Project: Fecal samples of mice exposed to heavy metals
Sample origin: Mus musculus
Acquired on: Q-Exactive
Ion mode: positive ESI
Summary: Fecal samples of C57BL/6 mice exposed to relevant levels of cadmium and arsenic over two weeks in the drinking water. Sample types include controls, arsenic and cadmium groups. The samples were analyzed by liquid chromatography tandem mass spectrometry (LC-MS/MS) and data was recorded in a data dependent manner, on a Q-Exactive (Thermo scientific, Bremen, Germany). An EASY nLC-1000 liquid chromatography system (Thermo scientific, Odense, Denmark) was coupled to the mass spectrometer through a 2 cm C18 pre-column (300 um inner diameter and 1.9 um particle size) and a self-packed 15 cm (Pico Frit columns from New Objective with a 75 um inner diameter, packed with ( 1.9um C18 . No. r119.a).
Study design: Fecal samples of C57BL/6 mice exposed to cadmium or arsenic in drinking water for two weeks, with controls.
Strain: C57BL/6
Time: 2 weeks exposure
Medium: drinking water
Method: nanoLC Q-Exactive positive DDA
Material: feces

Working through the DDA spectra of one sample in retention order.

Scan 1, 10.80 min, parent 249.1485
strong (>30%): 177.091 [C11H13O2+ (loss of C4H8O)] 249.149 [C15H21O3+ (precursor)]
medium (5-30%): 131.086 [C10H11+ (loss of C5H10O3)] 231.138 [C15H19O2+ (loss of H2O)]
weak (<5%): 67.055 [C5H7+ (loss of C10H14O3)] 91.055 [C7H7+ (loss of C8H14O3)] 93.070 [C7H9+ (loss of C8H12O3)] 95.086 [C7H11+ (loss of C8H10O3)] 97.065 [C6H9O+ (loss of C9H12O2)] 107.086 [C8H11+ (loss of C7H10O3)] 109.102 [C8H13+ (loss of C7H8O3)] 119.086 [C9H11+ (loss of C6H10O3)] 145.101 [C11H13+ (loss of C4H8O3)] 185.133 [C14H17+ (loss of CH2O2 + H2O)]
Annotation?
Ion formula C15H21O3+; adduct and structure open.

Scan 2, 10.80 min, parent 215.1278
strong (>30%): 67.055 [C5H7+ (loss of C6H12O4)] 71.014 [C3H3O2+ (loss of C8H16O2)] 81.071 [C6H9+ (loss of C5H10O4)] 95.086 [C7H11+ (loss of C4H8O4)] 107.086 [C8H11+ (loss of C3H8O4)] 109.102 [C8H13+ (loss of C3H6O4)] 123.081 [C8H11O+ (loss of C3H8O3)] 125.097 [C8H13O+ (loss of C3H6O3)] 127.112 [C8H15O+ (loss of C3H4O3)] 133.102 [C10H13+ (loss of CH6O4)] 151.112 [C10H15O+ (loss of CH2O2 + H2O)] 153.091 [C9H13O2+ (loss of C2H6O2)] 179.107 [C11H15O2+ (loss of 2 H2O)] 197.118 [C11H17O3+ (loss of H2O)]
What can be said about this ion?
Ion formula C11H19O4+; adduct and structure open.

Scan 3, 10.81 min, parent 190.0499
strong (>30%): 172.040 [C10H6NO2+ (loss of H2O)] 190.050 [C10H8NO3+ (precursor)]
medium (5-30%): 57.071 85.065 162.055 [C9H8NO2+ (loss of CO)]
weak (<5%): 116.050 [C8H6N+ (loss of C2H2O3)] 143.107 172.075
What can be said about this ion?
C10H8NO3+; most likely C10H7NO3 as [M+H]+. No structure assigned.

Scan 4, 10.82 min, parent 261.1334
strong (>30%): 161.096 [C11H13O+ (loss of CH8O5)] 179.107 [C11H15O2+ (loss of CH6O4)] 189.092 [C12H13O2+ (loss of H8O4)] 197.118 [C11H17O3+ (loss of CH2O2 + H2O)] 207.102 [C12H15O3+ (loss of 3 H2O)] 225.112 [C12H17O4+ (loss of 2 H2O)]
medium (5-30%): 125.096 [C8H13O+ (loss of C4H8O5)] 127.112 [C8H15O+ (loss of C4H6O5)] 133.101 [C10H13+ (loss of C2H8O6)] 147.044 [C9H7O2+ (loss of C3H14O4)] 151.112 [C10H15O+ (loss of C2H6O5)] 153.091 [C9H13O2+ (loss of C3H8O4)] 171.102 [C9H15O3+ (loss of C3H6O3)] 215.128 [C11H19O4+ (loss of CH2O2)]
Which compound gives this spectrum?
C12H21O6+; most likely C12H20O6 as [M+H]+. No structure assigned.
Chance of each structure for C12H20O6 [M+H]+: O=C(O)CCCCCCCC(=O)CC(O)C(=O)O (in silico) 0.07 | 8-[(2S,4S)-2,4-dihydroxy-3-oxooxolan-2-yl]octanoic acid, O=C(O)CCCCCCCC1(O)OCC(O)C1=O 0.04 | not listed 0.89

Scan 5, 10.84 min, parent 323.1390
strong (>30%): 132.081 [C9H10N+ (loss of C10H9NO3)] 178.087 [C10H12NO2+ (loss of C9H7NO)] 220.112 [C16H14N+ (loss of C3H5NO3)]
medium (5-30%): 130.065 [C9H8N+ (loss of C10H11NO3)] 277.134 [C18H17N2O+ (loss of CH2O2)] 305.129 [C19H17N2O2+ (loss of H2O)]
weak (<5%): 91.055 [C7H7+] 259.123 [C18H15N2+ (loss of CH2O2 + H2O)]
Which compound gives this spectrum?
C19H19N2O3+; most likely C19H18N2O3 as [M+H]+. No structure assigned.
Chance of each structure for C19H18N2O3 [M+H]+: O=C(CNC(Cc1ccccc1)C(=O)O)c1c[nH]c2ccccc12 (in silico) 0.19 | not listed 0.81
